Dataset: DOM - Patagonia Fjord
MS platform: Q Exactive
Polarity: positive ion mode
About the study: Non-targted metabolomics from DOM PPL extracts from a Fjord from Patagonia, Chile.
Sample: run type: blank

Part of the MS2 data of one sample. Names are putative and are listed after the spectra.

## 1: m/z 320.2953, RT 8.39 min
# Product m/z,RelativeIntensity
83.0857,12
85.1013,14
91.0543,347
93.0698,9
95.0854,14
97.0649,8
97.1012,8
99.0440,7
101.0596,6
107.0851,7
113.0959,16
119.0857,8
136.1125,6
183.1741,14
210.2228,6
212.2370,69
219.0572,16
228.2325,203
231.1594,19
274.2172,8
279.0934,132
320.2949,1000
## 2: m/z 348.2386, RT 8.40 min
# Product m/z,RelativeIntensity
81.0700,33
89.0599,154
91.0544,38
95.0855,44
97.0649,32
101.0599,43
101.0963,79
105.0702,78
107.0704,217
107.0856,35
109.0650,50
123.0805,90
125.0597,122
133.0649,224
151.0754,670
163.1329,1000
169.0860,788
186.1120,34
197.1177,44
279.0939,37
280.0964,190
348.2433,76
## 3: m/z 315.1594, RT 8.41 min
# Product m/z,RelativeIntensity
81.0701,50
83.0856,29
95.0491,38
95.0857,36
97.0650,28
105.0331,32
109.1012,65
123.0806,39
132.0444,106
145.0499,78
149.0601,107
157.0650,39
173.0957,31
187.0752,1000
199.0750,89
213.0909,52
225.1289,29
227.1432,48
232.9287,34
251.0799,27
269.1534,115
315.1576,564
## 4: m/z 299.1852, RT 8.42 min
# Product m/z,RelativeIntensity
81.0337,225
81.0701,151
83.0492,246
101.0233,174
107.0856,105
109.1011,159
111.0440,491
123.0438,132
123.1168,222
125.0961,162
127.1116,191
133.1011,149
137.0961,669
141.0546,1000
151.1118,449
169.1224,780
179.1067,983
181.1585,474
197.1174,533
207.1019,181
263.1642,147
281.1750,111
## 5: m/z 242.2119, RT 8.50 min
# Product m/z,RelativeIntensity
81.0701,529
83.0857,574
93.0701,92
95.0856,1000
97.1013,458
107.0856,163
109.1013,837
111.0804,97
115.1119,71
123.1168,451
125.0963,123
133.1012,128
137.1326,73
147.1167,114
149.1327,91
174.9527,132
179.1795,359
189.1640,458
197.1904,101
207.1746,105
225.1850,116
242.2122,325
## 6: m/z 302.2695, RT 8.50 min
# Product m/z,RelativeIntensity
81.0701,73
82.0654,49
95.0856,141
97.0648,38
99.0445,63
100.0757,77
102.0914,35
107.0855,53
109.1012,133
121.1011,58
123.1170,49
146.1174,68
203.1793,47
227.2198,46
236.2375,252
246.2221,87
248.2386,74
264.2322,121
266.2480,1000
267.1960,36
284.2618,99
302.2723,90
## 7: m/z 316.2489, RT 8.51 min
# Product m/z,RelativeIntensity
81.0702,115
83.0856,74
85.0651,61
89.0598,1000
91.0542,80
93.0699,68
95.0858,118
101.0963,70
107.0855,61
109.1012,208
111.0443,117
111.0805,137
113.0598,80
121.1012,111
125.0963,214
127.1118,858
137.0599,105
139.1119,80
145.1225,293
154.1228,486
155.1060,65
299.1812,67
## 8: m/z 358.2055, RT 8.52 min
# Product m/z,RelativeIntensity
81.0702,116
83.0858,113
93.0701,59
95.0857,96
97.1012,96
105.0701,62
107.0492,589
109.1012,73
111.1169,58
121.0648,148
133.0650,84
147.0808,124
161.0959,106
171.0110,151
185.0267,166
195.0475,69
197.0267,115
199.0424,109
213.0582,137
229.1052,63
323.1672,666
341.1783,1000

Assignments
1 (320.2953): The ion is C21H38NO+. Likely class: Benzene and substituted derivatives.
Fragment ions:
- 85.1013 C6H13+
- 91.0543 C7H7+
- 95.0854 C7H11+
- 113.0959 C7H13O+
- 183.1741 C12H23O+ loss of C9H15N
- 212.2370 C14H30N+ loss of C7H8O
- 228.2325 C14H30NO+ loss of C7H8
- 320.2949 precursor
2 (348.2386): Ion C17H34NO6+, likely [M+NH4]+ of C17H30O6; structure open. (p = 0.97).
Fragment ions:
- 89.0599 C4H9O2+
- 95.0855 C7H11+
- 101.0599 C5H9O2+
- 101.0963 C6H13O+
- 105.0702 C8H9+
- 107.0704 C4H11O3+
- 109.0650 C7H9O+
- 123.0805 C8H11O+
- 125.0597 C7H9O2+
- 133.0649 C9H9O+
- 151.0754 C9H11O2+ loss of C8H23NO4
- 163.1329 C8H19O3+ loss of C9H15NO3
- 169.0860 C9H13O3+ loss of C8H21NO3
3 (315.1594): The ion is C19H23O4+. Likely class: Prenol lipids. (p = 1.00).
Fragment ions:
- 81.0701 C6H9+
- 109.1012 C8H13+
- 145.0499 C6H9O4+ loss of C13H14
- 149.0601 C9H9O2+ loss of C10H14O2
- 187.0752 C12H11O2+ loss of C7H12O2
- 199.0750 C13H11O2+ loss of C6H12O2
- 213.0909 C14H13O2+ loss of C5H10O2
- 227.1432 C16H19O+ loss of C3H4O3
- 269.1534 C18H21O2+ loss of CH2O2
- 315.1576 precursor
4 (299.1852): The ion is C16H27O5+.
Fragment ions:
- 81.0337 C5H5O+
- 81.0701 C6H9+
- 83.0492 C5H7O+
- 101.0233 C4H5O3+ loss of C12H22O2
- 107.0856 C8H11+ loss of C8H16O5
- 109.1011 C8H13+ loss of C8H14O5
- 111.0440 C6H7O2+ loss of C10H20O3
- 123.0438 C7H7O2+ loss of C9H20O3
- 123.1168 C9H15+ loss of C7H12O5
- 125.0961 C8H13O+ loss of C8H14O4
- 127.1116 C8H15O+ loss of C8H12O4
- 133.1011 C10H13+ loss of C6H14O5
- 137.0961 C9H13O+ loss of C7H14O4
- 141.0546 C7H9O3+ loss of C9H18O2
- 151.1118 C10H15O+ loss of C6H12O4
- 169.1224 C10H17O2+ loss of C6H10O3
- 179.1067 C11H15O2+ loss of C5H12O3
- 181.1585 C12H21O+ loss of C4H6O4
- 197.1174 C11H17O3+ loss of C5H10O2
- 263.1642 C16H23O3+ loss of 2 H2O
- 281.1750 C16H25O4+ loss of H2O
5 (242.2119): The ion is C14H28NO2+. (p = 1.00).
Fragment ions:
- 81.0701 C6H9+ loss of C8H19NO2
- 83.0857 C6H11+ loss of C8H17NO2
- 93.0701 C7H9+ loss of C7H19NO2
- 95.0856 C7H11+ loss of C7H17NO2
- 97.1013 C7H13+ loss of C7H15NO2
- 107.0856 C8H11+ loss of C6H17NO2
- 109.1013 C8H13+ loss of C6H15NO2
- 111.0804 C7H11O+ loss of C7H17NO
- 115.1119 C7H15O+ loss of C7H13NO
- 123.1168 C9H15+ loss of C5H13NO2
- 125.0963 C8H13O+ loss of C6H15NO
- 133.1012 C10H13+ loss of C4H15NO2
- 137.1326 C10H17+ loss of C4H11NO2
- 147.1167 C11H15+ loss of C3H13NO2
- 149.1327 C11H17+ loss of C3H11NO2
- 179.1795 C13H23+ loss of CH5NO2
- 189.1640 C14H21+ loss of 2 H2O + NH3
- 197.1904 C13H25O+ loss of CH3NO
- 207.1746 C14H23O+ loss of H2O + NH3
- 225.1850 C14H25O2+ loss of NH3
- 242.2122 precursor
6 (302.2695): Ion C17H36NO3+, likely [M+H]+ of C17H35NO3; structure open.
Fragment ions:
- 81.0701 C6H9+
- 82.0654 C5H8N+
- 95.0856 C7H11+
- 99.0445 C5H7O2+
- 100.0757 C5H10NO+
- 107.0855 C8H11+ loss of C9H25NO3
- 109.1012 C8H13+ loss of C9H23NO3
- 121.1011 C9H13+ loss of C8H23NO3
- 123.1170 C9H15+ loss of C8H21NO3
- 146.1174 C7H16NO2+ loss of C10H20O
- 203.1793 C15H23+ loss of C2H13NO3
- 236.2375 C16H30N+ loss of CH6O3
- 266.2480 C17H32NO+ loss of 2 H2O
- 302.2723 precursor
7 (316.2489): Tentative composition C17H34NO4+. (p = 0.70).
Fragment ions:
- 81.0702 C6H9+
- 83.0856 C6H11+
- 85.0651 C5H9O+
- 91.0542 C7H7+
- 93.0699 C7H9+
- 95.0858 C7H11+
- 101.0963 C6H13O+
- 107.0855 C8H11+
- 109.1012 C8H13+
- 111.0443 C6H7O2+
- 111.0805 C7H11O+
- 113.0598 C6H9O2+
- 121.1012 C9H13+ loss of C8H21NO4
- 125.0963 C8H13O+ loss of C9H21NO3
- 127.1118 C8H15O+ loss of C9H19NO3
- 137.0599 C8H9O2+ loss of C9H25NO2
- 139.1119 C9H15O+ loss of C8H19NO3
- 145.1225 C8H17O2+ loss of C9H17NO2
- 154.1228 C9H16NO+ loss of C8H18O3
- 155.1060 C9H15O2+ loss of C8H19NO2
8 (358.2055): Ion C18H32NO4S+, likely [M+NH4]+ of C18H28O4S; structure open.
Fragment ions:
- 81.0702 C6H9+
- 83.0858 C6H11+
- 93.0701 C7H9+
- 95.0857 C7H11+
- 97.1012 C7H13+
- 105.0701 C8H9+
- 107.0492 C7H7O+
- 109.1012 C8H13+
- 111.1169 C8H15+
- 121.0648 C8H9O+
- 133.0650 C9H9O+
- 147.0808 C10H11O+
- 161.0959 C11H13O+ loss of C7H19NO3S
- 171.0110 C7H7O3S+ loss of C11H25NO
- 185.0267 C8H9O3S+ loss of C10H23NO
- 195.0475 C10H11O2S+ loss of C8H21NO2
- 199.0424 C9H11O3S+ loss of C9H21NO
- 213.0582 C10H13O3S+ loss of C8H19NO
- 229.1052 C15H17S+ loss of C3H15NO4
- 323.1672 C18H27O3S+ loss of H2O + NH3
- 341.1783 C18H29O4S+ loss of NH3
